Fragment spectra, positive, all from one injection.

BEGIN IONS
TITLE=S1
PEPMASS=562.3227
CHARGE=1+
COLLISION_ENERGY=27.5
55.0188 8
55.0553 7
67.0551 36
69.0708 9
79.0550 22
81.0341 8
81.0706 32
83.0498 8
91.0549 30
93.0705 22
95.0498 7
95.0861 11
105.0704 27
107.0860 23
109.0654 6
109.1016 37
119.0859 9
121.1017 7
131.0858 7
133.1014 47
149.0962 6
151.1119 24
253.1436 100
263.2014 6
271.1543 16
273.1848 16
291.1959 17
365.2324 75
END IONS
Likely formula C27H44O11 ([M+NH4]+, ion C27H48NO11+).
Peaks:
  m/z 55.0188 C3H3O+
  m/z 55.0553 C4H7+
  m/z 67.0551 C5H7+
  m/z 69.0708 C5H9+
  m/z 79.0550 C6H7+
  m/z 81.0341 C5H5O+
  m/z 81.0706 C6H9+
  m/z 83.0498 C5H7O+
  m/z 91.0549 C7H7+
  m/z 93.0705 C7H9+
  m/z 95.0498 C6H7O+
  m/z 95.0861 C7H11+
  m/z 105.0704 C8H9+
  m/z 107.0860 C8H11+
  m/z 109.0654 C7H9O+
  m/z 109.1016 C8H13+
  m/z 119.0859 C9H11+
  m/z 121.1017 C9H13+
  m/z 131.0858 C10H11+
  m/z 133.1014 C10H13+
  m/z 149.0962 C10H13O+
  m/z 151.1119 C10H15O+
  m/z 253.1436 C14H21O4+
  m/z 263.2014 C17H27O2+
  m/z 271.1543 C14H23O5+
  m/z 273.1848 C18H25O2+
  m/z 291.1959 C18H27O3+
  m/z 365.2324 C21H33O5+

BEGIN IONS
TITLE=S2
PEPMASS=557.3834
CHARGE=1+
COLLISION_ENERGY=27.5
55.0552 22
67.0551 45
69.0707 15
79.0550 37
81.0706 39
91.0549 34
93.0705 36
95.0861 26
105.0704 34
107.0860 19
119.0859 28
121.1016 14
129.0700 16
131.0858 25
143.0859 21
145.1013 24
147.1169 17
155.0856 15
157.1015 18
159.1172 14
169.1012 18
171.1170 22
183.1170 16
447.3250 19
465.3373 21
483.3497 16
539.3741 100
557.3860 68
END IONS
Composition C34H53O6+; not identified further.
Peaks:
  m/z 55.0552 C4H7+
  m/z 67.0551 C5H7+
  m/z 69.0707 C5H9+
  m/z 79.0550 C6H7+
  m/z 81.0706 C6H9+
  m/z 91.0549 C7H7+
  m/z 93.0705 C7H9+
  m/z 95.0861 C7H11+
  m/z 105.0704 C8H9+
  m/z 107.0860 C8H11+
  m/z 119.0859 C9H11+
  m/z 121.1016 C9H13+
  m/z 129.0700 C10H9+
  m/z 131.0858 C10H11+
  m/z 143.0859 C11H11+
  m/z 145.1013 C11H13+
  m/z 147.1169 C11H15+
  m/z 155.0856 C12H11+
  m/z 157.1015 C12H13+
  m/z 159.1172 C12H15+
  m/z 169.1012 C13H13+
  m/z 171.1170 C13H15+
  m/z 183.1170 C14H15+
  m/z 465.3373 C31H45O3+ loss of C3H8O3
  m/z 539.3741 C34H51O5+ loss of H2O
  m/z 557.3860 precursor

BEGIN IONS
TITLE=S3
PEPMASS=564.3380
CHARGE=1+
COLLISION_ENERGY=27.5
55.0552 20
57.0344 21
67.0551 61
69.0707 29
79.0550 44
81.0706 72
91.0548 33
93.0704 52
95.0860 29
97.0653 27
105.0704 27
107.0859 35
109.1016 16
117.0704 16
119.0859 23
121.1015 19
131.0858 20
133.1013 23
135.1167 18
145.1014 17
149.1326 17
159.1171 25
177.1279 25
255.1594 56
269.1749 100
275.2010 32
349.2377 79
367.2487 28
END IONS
Likely formula C27H46O11 ([M+NH4]+, ion C27H50NO11+).
Peaks:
  m/z 55.0552 C4H7+
  m/z 57.0344 C3H5O+
  m/z 67.0551 C5H7+
  m/z 69.0707 C5H9+
  m/z 79.0550 C6H7+
  m/z 81.0706 C6H9+
  m/z 91.0548 C7H7+
  m/z 93.0704 C7H9+
  m/z 95.0860 C7H11+
  m/z 97.0653 C6H9O+
  m/z 105.0704 C8H9+
  m/z 107.0859 C8H11+
  m/z 109.1016 C8H13+
  m/z 117.0704 C9H9+
  m/z 119.0859 C9H11+
  m/z 121.1015 C9H13+
  m/z 131.0858 C10H11+
  m/z 133.1013 C10H13+
  m/z 135.1167 C10H15+
  m/z 145.1014 C11H13+
  m/z 149.1326 C11H17+
  m/z 159.1171 C12H15+
  m/z 177.1279 C12H17O+
  m/z 255.1594 C14H23O4+
  m/z 269.1749 C15H25O4+
  m/z 275.2010 C18H27O2+
  m/z 367.2487 C21H35O5+

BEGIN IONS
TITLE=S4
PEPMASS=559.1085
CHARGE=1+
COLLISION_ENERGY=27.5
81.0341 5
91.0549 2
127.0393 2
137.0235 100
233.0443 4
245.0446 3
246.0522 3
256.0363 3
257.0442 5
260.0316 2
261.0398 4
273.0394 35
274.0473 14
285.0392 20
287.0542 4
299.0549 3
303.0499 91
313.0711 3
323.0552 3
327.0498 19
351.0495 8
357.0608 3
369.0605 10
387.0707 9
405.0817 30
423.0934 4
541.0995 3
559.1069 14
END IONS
Likely formula C26H22O14 ([M+H]+, ion C26H23O14+). Likely class: Benzopyrans.
Peaks:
  m/z 81.0341 C5H5O+
  m/z 137.0235 C7H5O3+
  m/z 257.0442 C14H9O5+
  m/z 273.0394 C14H9O6+
  m/z 274.0473 C14H10O6+•
  m/z 285.0392 C15H9O6+
  m/z 303.0499 C15H11O7+
  m/z 327.0498 C17H11O7+
  m/z 351.0495 C19H11O7+
  m/z 369.0605 C19H13O8+
  m/z 387.0707 C19H15O9+
  m/z 405.0817 C19H17O10+
  m/z 559.1069 precursor

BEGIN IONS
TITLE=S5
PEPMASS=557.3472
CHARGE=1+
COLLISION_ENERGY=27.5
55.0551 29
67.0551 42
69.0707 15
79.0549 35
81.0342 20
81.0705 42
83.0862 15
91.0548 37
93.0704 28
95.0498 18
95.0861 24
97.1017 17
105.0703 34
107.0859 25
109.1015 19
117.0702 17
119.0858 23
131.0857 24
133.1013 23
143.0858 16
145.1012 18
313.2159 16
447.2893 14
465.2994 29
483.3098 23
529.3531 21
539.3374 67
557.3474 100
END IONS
Composition C33H49O7+; not identified further.
Peaks:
  m/z 55.0551 C4H7+
  m/z 67.0551 C5H7+
  m/z 69.0707 C5H9+
  m/z 79.0549 C6H7+
  m/z 81.0342 C5H5O+
  m/z 81.0705 C6H9+
  m/z 83.0862 C6H11+
  m/z 91.0548 C7H7+
  m/z 93.0704 C7H9+
  m/z 95.0498 C6H7O+
  m/z 95.0861 C7H11+
  m/z 97.1017 C7H13+
  m/z 105.0703 C8H9+
  m/z 107.0859 C8H11+
  m/z 109.1015 C8H13+
  m/z 117.0702 C9H9+
  m/z 119.0858 C9H11+
  m/z 131.0857 C10H11+
  m/z 133.1013 C10H13+
  m/z 143.0858 C11H11+
  m/z 145.1012 C11H13+
  m/z 313.2159 C21H29O2+
  m/z 447.2893 C30H39O3+
  m/z 465.2994 C30H41O4+ loss of C3H8O3
  m/z 483.3098 C30H43O5+ loss of C3H6O2
  m/z 529.3531 C32H49O6+ loss of CO
  m/z 539.3374 C33H47O6+ loss of H2O
  m/z 557.3474 precursor

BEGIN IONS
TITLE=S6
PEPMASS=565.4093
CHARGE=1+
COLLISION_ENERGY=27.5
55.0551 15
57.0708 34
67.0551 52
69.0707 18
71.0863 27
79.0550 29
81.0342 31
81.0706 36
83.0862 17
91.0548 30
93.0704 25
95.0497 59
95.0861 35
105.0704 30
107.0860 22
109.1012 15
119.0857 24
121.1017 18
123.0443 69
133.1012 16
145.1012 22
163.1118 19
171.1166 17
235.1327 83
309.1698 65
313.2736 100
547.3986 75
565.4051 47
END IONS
Formula only (level 4): ion C33H57O7+; adduct uncertain.
Peaks:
  m/z 55.0551 C4H7+
  m/z 57.0708 C4H9+
  m/z 67.0551 C5H7+
  m/z 69.0707 C5H9+
  m/z 71.0863 C5H11+
  m/z 79.0550 C6H7+
  m/z 81.0342 C5H5O+
  m/z 81.0706 C6H9+
  m/z 83.0862 C6H11+
  m/z 91.0548 C7H7+
  m/z 93.0704 C7H9+
  m/z 95.0497 C6H7O+
  m/z 95.0861 C7H11+
  m/z 105.0704 C8H9+
  m/z 107.0860 C8H11+
  m/z 109.1012 C8H13+
  m/z 119.0857 C9H11+
  m/z 121.1017 C9H13+
  m/z 123.0443 C7H7O2+
  m/z 133.1012 C10H13+
  m/z 145.1012 C11H13+
  m/z 163.1118 C11H15O+
  m/z 171.1166 C13H15+
  m/z 235.1327 C14H19O3+
  m/z 309.1698 C17H25O5+
  m/z 313.2736 C19H37O3+
  m/z 547.3986 C33H55O6+ loss of H2O
  m/z 565.4051 precursor

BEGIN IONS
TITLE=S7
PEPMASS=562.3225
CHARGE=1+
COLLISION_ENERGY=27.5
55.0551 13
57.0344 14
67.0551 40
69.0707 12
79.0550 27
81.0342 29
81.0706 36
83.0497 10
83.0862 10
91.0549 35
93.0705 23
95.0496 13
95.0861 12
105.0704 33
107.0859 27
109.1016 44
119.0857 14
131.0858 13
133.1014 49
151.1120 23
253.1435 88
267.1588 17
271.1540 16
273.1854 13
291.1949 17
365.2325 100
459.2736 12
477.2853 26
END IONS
Likely formula C27H44O11 ([M+NH4]+, ion C27H48NO11+).
Peaks:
  m/z 55.0551 C4H7+
  m/z 57.0344 C3H5O+
  m/z 67.0551 C5H7+
  m/z 69.0707 C5H9+
  m/z 79.0550 C6H7+
  m/z 81.0342 C5H5O+
  m/z 81.0706 C6H9+
  m/z 83.0497 C5H7O+
  m/z 83.0862 C6H11+
  m/z 91.0549 C7H7+
  m/z 93.0705 C7H9+
  m/z 95.0496 C6H7O+
  m/z 95.0861 C7H11+
  m/z 105.0704 C8H9+
  m/z 107.0859 C8H11+
  m/z 109.1016 C8H13+
  m/z 119.0857 C9H11+
  m/z 131.0858 C10H11+
  m/z 133.1014 C10H13+
  m/z 151.1120 C10H15O+
  m/z 253.1435 C14H21O4+
  m/z 267.1588 C15H23O4+
  m/z 271.1540 C14H23O5+
  m/z 273.1854 C18H25O2+
  m/z 365.2325 C21H33O5+

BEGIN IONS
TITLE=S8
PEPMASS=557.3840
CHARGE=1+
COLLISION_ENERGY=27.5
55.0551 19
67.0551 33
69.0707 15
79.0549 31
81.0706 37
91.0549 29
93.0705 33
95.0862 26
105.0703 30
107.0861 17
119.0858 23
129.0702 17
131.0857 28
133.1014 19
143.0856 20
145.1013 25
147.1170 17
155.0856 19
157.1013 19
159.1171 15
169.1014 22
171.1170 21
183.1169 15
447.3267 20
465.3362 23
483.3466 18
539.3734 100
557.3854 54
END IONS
Composition C34H53O6+; not identified further.
Peaks:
  m/z 55.0551 C4H7+
  m/z 67.0551 C5H7+
  m/z 69.0707 C5H9+
  m/z 79.0549 C6H7+
  m/z 81.0706 C6H9+
  m/z 91.0549 C7H7+
  m/z 93.0705 C7H9+
  m/z 95.0862 C7H11+
  m/z 105.0703 C8H9+
  m/z 107.0861 C8H11+
  m/z 119.0858 C9H11+
  m/z 129.0702 C10H9+
  m/z 131.0857 C10H11+
  m/z 133.1014 C10H13+
  m/z 143.0856 C11H11+
  m/z 145.1013 C11H13+
  m/z 147.1170 C11H15+
  m/z 155.0856 C12H11+
  m/z 157.1013 C12H13+
  m/z 159.1171 C12H15+
  m/z 169.1014 C13H13+
  m/z 171.1170 C13H15+
  m/z 183.1169 C14H15+
  m/z 447.3267 C31H43O2+
  m/z 465.3362 C31H45O3+ loss of C3H8O3
  m/z 483.3466 C31H47O4+ loss of C3H6O2
  m/z 539.3734 C34H51O5+ loss of H2O
  m/z 557.3854 precursor

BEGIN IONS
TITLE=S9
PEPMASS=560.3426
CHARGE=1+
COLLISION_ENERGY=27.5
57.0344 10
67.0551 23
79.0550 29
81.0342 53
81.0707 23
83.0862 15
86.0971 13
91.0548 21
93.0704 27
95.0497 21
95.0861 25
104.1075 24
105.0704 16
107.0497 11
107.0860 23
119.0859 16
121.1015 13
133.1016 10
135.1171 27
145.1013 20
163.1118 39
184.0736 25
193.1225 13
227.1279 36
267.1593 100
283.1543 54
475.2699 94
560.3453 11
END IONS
Composition C28H50NO10+; not identified further.
Peaks:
  m/z 57.0344 C3H5O+
  m/z 67.0551 C5H7+
  m/z 79.0550 C6H7+
  m/z 81.0342 C5H5O+
  m/z 81.0707 C6H9+
  m/z 83.0862 C6H11+
  m/z 91.0548 C7H7+
  m/z 93.0704 C7H9+
  m/z 95.0497 C6H7O+
  m/z 95.0861 C7H11+
  m/z 105.0704 C8H9+
  m/z 107.0497 C7H7O+
  m/z 107.0860 C8H11+
  m/z 119.0859 C9H11+
  m/z 121.1015 C9H13+
  m/z 133.1016 C10H13+
  m/z 135.1171 C10H15+
  m/z 145.1013 C11H13+
  m/z 163.1118 C11H15O+
  m/z 184.0736 C9H12O4+•
  m/z 193.1225 C12H17O2+
  m/z 227.1279 C12H19O4+
  m/z 267.1593 C15H23O4+
  m/z 283.1543 C15H23O5+
  m/z 475.2699 C27H39O7+ loss of CH11NO3
  m/z 560.3453 precursor

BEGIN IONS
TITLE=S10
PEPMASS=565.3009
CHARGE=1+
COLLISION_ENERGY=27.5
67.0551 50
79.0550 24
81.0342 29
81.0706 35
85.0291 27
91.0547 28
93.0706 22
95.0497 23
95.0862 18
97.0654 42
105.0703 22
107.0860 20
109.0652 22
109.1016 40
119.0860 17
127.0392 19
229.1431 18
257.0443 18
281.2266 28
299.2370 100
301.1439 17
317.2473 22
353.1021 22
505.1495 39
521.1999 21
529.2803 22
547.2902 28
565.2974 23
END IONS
Composition C30H45O10+; not identified further.
Peaks:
  m/z 67.0551 C5H7+
  m/z 79.0550 C6H7+
  m/z 81.0342 C5H5O+
  m/z 81.0706 C6H9+
  m/z 85.0291 C4H5O2+
  m/z 91.0547 C7H7+
  m/z 93.0706 C7H9+
  m/z 95.0497 C6H7O+
  m/z 95.0862 C7H11+
  m/z 97.0654 C6H9O+
  m/z 105.0703 C8H9+
  m/z 107.0860 C8H11+
  m/z 109.0652 C7H9O+
  m/z 109.1016 C8H13+
  m/z 119.0860 C9H11+
  m/z 127.0392 C6H7O3+
  m/z 229.1431 C12H21O4+
  m/z 257.0443 C14H9O5+
  m/z 281.2266 C21H29+
  m/z 299.2370 C21H31O+
  m/z 301.1439 C18H21O4+
  m/z 317.2473 C21H33O2+
  m/z 529.2803 C30H41O8+ loss of 2 H2O
  m/z 547.2902 C30H43O9+ loss of H2O
  m/z 565.2974 precursor
Candidates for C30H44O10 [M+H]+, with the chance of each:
  0.12 CC(=O)C1=CCC2C3CCC4CC(OC5OC(COC(=O)CC(=O)O)C(O)C(O)C5O)CCC4(C)C3CCC12C (in silico)
  0.03 CC(OC1OC(COC(=O)CC(=O)O)C(O)C(O)C1O)C1CCC2C3CCC4=CC(=O)CCC4(C)C3CCC12C (in silico)
  0.85 not listed

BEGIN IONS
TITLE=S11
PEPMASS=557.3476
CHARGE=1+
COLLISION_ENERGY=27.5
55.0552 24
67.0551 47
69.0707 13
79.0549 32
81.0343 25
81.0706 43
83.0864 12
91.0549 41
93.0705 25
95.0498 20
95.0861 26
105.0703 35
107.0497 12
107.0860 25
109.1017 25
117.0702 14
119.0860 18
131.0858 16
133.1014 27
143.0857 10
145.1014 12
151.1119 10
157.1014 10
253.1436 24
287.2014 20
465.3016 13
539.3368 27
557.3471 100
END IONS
Composition C33H49O7+; not identified further.
Peaks:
  m/z 55.0552 C4H7+
  m/z 67.0551 C5H7+
  m/z 69.0707 C5H9+
  m/z 79.0549 C6H7+
  m/z 81.0343 C5H5O+
  m/z 81.0706 C6H9+
  m/z 83.0864 C6H11+
  m/z 91.0549 C7H7+
  m/z 93.0705 C7H9+
  m/z 95.0498 C6H7O+
  m/z 95.0861 C7H11+
  m/z 105.0703 C8H9+
  m/z 107.0497 C7H7O+
  m/z 107.0860 C8H11+
  m/z 109.1017 C8H13+
  m/z 117.0702 C9H9+
  m/z 119.0860 C9H11+
  m/z 131.0858 C10H11+
  m/z 133.1014 C10H13+
  m/z 143.0857 C11H11+
  m/z 145.1014 C11H13+
  m/z 151.1119 C10H15O+
  m/z 157.1014 C12H13+
  m/z 253.1436 C14H21O4+
  m/z 287.2014 C19H27O2+
  m/z 465.3016 C30H41O4+ loss of C3H8O3
  m/z 539.3368 C33H47O6+ loss of H2O
  m/z 557.3471 precursor

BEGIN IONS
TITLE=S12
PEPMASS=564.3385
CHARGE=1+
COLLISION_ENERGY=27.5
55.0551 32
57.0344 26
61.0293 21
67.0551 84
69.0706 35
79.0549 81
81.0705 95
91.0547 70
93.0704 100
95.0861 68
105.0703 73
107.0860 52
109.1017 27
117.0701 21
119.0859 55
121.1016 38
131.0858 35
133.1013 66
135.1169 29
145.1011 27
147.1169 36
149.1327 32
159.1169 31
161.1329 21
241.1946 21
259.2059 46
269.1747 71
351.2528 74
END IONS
Likely formula C27H46O11 ([M+NH4]+, ion C27H50NO11+).
Peaks:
  m/z 55.0551 C4H7+
  m/z 57.0344 C3H5O+
  m/z 61.0293 C2H5O2+
  m/z 67.0551 C5H7+
  m/z 69.0706 C5H9+
  m/z 79.0549 C6H7+
  m/z 81.0705 C6H9+
  m/z 91.0547 C7H7+
  m/z 93.0704 C7H9+
  m/z 95.0861 C7H11+
  m/z 105.0703 C8H9+
  m/z 107.0860 C8H11+
  m/z 109.1017 C8H13+
  m/z 117.0701 C9H9+
  m/z 119.0859 C9H11+
  m/z 121.1016 C9H13+
  m/z 131.0858 C10H11+
  m/z 133.1013 C10H13+
  m/z 135.1169 C10H15+
  m/z 145.1011 C11H13+
  m/z 147.1169 C11H15+
  m/z 149.1327 C11H17+
  m/z 159.1169 C12H15+
  m/z 161.1329 C12H17+
  m/z 241.1946 C18H25+
  m/z 259.2059 C18H27O+
  m/z 269.1747 C15H25O4+
  m/z 351.2528 C21H35O4+

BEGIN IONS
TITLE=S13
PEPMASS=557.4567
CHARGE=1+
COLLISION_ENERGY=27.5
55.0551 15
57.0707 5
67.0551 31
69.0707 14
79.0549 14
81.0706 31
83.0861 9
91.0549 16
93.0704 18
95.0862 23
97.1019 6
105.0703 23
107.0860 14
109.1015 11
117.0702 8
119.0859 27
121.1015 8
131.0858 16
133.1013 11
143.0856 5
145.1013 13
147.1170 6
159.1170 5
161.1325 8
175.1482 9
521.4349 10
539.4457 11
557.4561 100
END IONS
Composition C36H61O4+; not identified further. Likely class: Fatty Acyls.
Peaks:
  m/z 55.0551 C4H7+
  m/z 57.0707 C4H9+
  m/z 67.0551 C5H7+
  m/z 69.0707 C5H9+
  m/z 79.0549 C6H7+
  m/z 81.0706 C6H9+
  m/z 83.0861 C6H11+
  m/z 91.0549 C7H7+
  m/z 93.0704 C7H9+
  m/z 95.0862 C7H11+
  m/z 97.1019 C7H13+
  m/z 105.0703 C8H9+
  m/z 107.0860 C8H11+
  m/z 109.1015 C8H13+
  m/z 117.0702 C9H9+
  m/z 119.0859 C9H11+
  m/z 121.1015 C9H13+
  m/z 131.0858 C10H11+
  m/z 133.1013 C10H13+
  m/z 143.0856 C11H11+
  m/z 145.1013 C11H13+
  m/z 147.1170 C11H15+
  m/z 159.1170 C12H15+
  m/z 161.1325 C12H17+
  m/z 175.1482 C13H19+
  m/z 521.4349 C36H57O2+ loss of 2 H2O
  m/z 539.4457 C36H59O3+ loss of H2O
  m/z 557.4561 precursor

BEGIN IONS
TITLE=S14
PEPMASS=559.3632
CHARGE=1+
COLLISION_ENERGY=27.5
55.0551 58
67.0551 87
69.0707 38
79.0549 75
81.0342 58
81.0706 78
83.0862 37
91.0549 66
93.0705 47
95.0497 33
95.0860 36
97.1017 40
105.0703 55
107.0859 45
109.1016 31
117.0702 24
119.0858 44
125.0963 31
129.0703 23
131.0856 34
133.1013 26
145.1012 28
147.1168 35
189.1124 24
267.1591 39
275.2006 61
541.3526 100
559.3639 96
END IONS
Composition C33H51O7+; not identified further.
Peaks:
  m/z 55.0551 C4H7+
  m/z 67.0551 C5H7+
  m/z 69.0707 C5H9+
  m/z 79.0549 C6H7+
  m/z 81.0342 C5H5O+
  m/z 81.0706 C6H9+
  m/z 83.0862 C6H11+
  m/z 91.0549 C7H7+
  m/z 93.0705 C7H9+
  m/z 95.0497 C6H7O+
  m/z 95.0860 C7H11+
  m/z 97.1017 C7H13+
  m/z 105.0703 C8H9+
  m/z 107.0859 C8H11+
  m/z 109.1016 C8H13+
  m/z 117.0702 C9H9+
  m/z 119.0858 C9H11+
  m/z 125.0963 C8H13O+
  m/z 129.0703 C10H9+
  m/z 131.0856 C10H11+
  m/z 133.1013 C10H13+
  m/z 145.1012 C11H13+
  m/z 147.1168 C11H15+
  m/z 189.1124 C9H17O4+
  m/z 267.1591 C15H23O4+
  m/z 275.2006 C18H27O2+
  m/z 541.3526 C33H49O6+ loss of H2O
  m/z 559.3639 precursor

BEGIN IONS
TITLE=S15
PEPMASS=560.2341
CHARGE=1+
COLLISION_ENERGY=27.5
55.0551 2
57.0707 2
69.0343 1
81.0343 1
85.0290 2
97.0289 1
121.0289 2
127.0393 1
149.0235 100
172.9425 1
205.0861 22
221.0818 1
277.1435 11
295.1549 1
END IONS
Likely formula C25H34O13 ([M+NH4]+, ion C25H38NO13+).
Peaks:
  m/z 149.0235 C8H5O3+
  m/z 205.0861 C12H13O3+
  m/z 277.1435 C16H21O4+

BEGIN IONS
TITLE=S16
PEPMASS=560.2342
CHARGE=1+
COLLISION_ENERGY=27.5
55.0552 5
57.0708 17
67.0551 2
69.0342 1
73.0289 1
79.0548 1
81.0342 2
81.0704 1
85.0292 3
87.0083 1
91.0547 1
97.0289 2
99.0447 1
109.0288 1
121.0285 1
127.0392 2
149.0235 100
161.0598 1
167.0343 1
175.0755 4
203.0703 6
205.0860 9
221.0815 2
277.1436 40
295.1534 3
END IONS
Likely formula C25H34O13 ([M+NH4]+, ion C25H38NO13+).
Peaks:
  m/z 55.0552 C4H7+
  m/z 57.0708 C4H9+
  m/z 149.0235 C8H5O3+
  m/z 203.0703 C12H11O3+
  m/z 205.0860 C12H13O3+
  m/z 277.1436 C16H21O4+

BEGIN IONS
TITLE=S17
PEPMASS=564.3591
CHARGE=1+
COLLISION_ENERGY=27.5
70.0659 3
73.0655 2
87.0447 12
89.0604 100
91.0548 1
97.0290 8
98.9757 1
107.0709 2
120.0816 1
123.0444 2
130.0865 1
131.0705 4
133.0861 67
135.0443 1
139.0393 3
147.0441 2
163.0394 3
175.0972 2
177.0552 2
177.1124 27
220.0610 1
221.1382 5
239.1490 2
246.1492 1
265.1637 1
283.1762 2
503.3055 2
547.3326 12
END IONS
Tentative: dodecaethylene glycol (C24H50O13, [M+NH4]+), OCCOCCOCCOCCOCCOCCOCCOCCOCCOCCOCCOCCO, or a close isomer. Belongs to Organic oxygen compounds / Organooxygen compounds.
Peaks:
  m/z 73.0655 C4H9O+
  m/z 87.0447 C4H7O2+
  m/z 89.0604 C4H9O2+
  m/z 131.0705 C6H11O3+
  m/z 133.0861 C6H13O3+
  m/z 175.0972 C8H15O4+
  m/z 177.1124 C8H17O4+
  m/z 221.1382 C10H21O5+
  m/z 503.3055 C22H47O12+ loss of C2H7NO
  m/z 547.3326 C24H51O13+ loss of NH3

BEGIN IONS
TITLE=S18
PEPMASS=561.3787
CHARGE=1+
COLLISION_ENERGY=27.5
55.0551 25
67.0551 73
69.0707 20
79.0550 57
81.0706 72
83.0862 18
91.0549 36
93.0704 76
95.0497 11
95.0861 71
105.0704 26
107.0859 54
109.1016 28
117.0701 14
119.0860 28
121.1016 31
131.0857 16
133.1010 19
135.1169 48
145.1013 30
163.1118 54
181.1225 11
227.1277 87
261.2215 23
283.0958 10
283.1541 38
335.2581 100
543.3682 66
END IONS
Composition C33H53O7+; not identified further.
Peaks:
  m/z 55.0551 C4H7+
  m/z 67.0551 C5H7+
  m/z 69.0707 C5H9+
  m/z 79.0550 C6H7+
  m/z 81.0706 C6H9+
  m/z 83.0862 C6H11+
  m/z 91.0549 C7H7+
  m/z 93.0704 C7H9+
  m/z 95.0497 C6H7O+
  m/z 95.0861 C7H11+
  m/z 105.0704 C8H9+
  m/z 107.0859 C8H11+
  m/z 109.1016 C8H13+
  m/z 117.0701 C9H9+
  m/z 119.0860 C9H11+
  m/z 121.1016 C9H13+
  m/z 131.0857 C10H11+
  m/z 133.1010 C10H13+
  m/z 135.1169 C10H15+
  m/z 145.1013 C11H13+
  m/z 163.1118 C11H15O+
  m/z 181.1225 C11H17O2+
  m/z 227.1277 C12H19O4+
  m/z 261.2215 C18H29O+
  m/z 283.1541 C15H23O5+
  m/z 335.2581 C21H35O3+
  m/z 543.3682 C33H51O6+ loss of H2O

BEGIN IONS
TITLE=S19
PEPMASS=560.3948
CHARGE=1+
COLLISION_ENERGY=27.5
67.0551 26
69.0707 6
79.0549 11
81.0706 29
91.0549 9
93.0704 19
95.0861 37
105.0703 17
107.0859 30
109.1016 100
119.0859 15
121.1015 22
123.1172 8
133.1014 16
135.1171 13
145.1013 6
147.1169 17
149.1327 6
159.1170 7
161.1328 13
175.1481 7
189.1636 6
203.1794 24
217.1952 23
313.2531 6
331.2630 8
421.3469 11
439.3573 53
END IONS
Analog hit: a known compound | C=C(C)C1CCC2(C(=O)OCC(N)(CO)CO)CCC3(C)C(CCC4C5(C)CCC(OC(C)=O)C(C)(C)C5CCC43C)C12 | [M+H]+ | delta -42.0470 | -C3H6. That gives C33H53NO6 ([M+H]+). The link is tentative.
Peaks:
  m/z 67.0551 C5H7+
  m/z 69.0707 C5H9+
  m/z 79.0549 C6H7+
  m/z 81.0706 C6H9+
  m/z 91.0549 C7H7+
  m/z 93.0704 C7H9+
  m/z 95.0861 C7H11+
  m/z 105.0703 C8H9+
  m/z 107.0859 C8H11+
  m/z 109.1016 C8H13+
  m/z 119.0859 C9H11+
  m/z 121.1015 C9H13+
  m/z 123.1172 C9H15+
  m/z 133.1014 C10H13+
  m/z 135.1171 C10H15+
  m/z 145.1013 C11H13+
  m/z 147.1169 C11H15+
  m/z 149.1327 C11H17+
  m/z 159.1170 C12H15+
  m/z 161.1328 C12H17+
  m/z 175.1481 C13H19+
  m/z 189.1636 C14H21+
  m/z 203.1794 C15H23+
  m/z 217.1952 C16H25+

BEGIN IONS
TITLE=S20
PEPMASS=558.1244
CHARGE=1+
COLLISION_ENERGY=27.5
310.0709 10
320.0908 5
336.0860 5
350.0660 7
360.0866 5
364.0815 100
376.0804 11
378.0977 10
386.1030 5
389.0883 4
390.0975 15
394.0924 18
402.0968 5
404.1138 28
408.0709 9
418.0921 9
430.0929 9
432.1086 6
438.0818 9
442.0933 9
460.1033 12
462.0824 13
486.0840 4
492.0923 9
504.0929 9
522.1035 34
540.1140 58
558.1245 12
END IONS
Ion formula probably C26H24NO13+.
Peaks:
  m/z 310.0709 C17H12NO5+
  m/z 350.0660 C19H12NO6+
  m/z 360.0866 C21H14NO5+
  m/z 364.0815 C20H14NO6+
  m/z 376.0804 C18H16O9+•
  m/z 378.0977 C21H16NO6+
  m/z 386.1030 C23H16NO5+
  m/z 390.0975 C22H16NO6+
  m/z 394.0924 C21H16NO7+
  m/z 402.0968 C23H16NO6+
  m/z 404.1138 C23H18NO6+
  m/z 408.0709 C21H14NO8+
  m/z 418.0921 C23H16NO7+
  m/z 430.0929 C24H16NO7+
  m/z 432.1086 C24H18NO7+
  m/z 438.0818 C22H16NO9+
  m/z 442.0933 C25H16NO7+
  m/z 460.1033 C25H18NO8+ loss of CH6O5
  m/z 462.0824 C24H16NO9+ loss of C2H8O4
  m/z 486.0840 C26H16NO9+ loss of H8O4
  m/z 492.0923 C25H18NO10+ loss of CH6O3
  m/z 504.0929 C26H18NO10+ loss of 3 H2O
  m/z 522.1035 C26H20NO11+ loss of 2 H2O
  m/z 540.1140 C26H22NO12+ loss of H2O
  m/z 558.1245 precursor

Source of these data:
Organism listed for the study: Coffea arabica
Instrument: Q Exactive
Data set: Reference metabolome of Coffea arabica, several tissues, redundant spectra removed
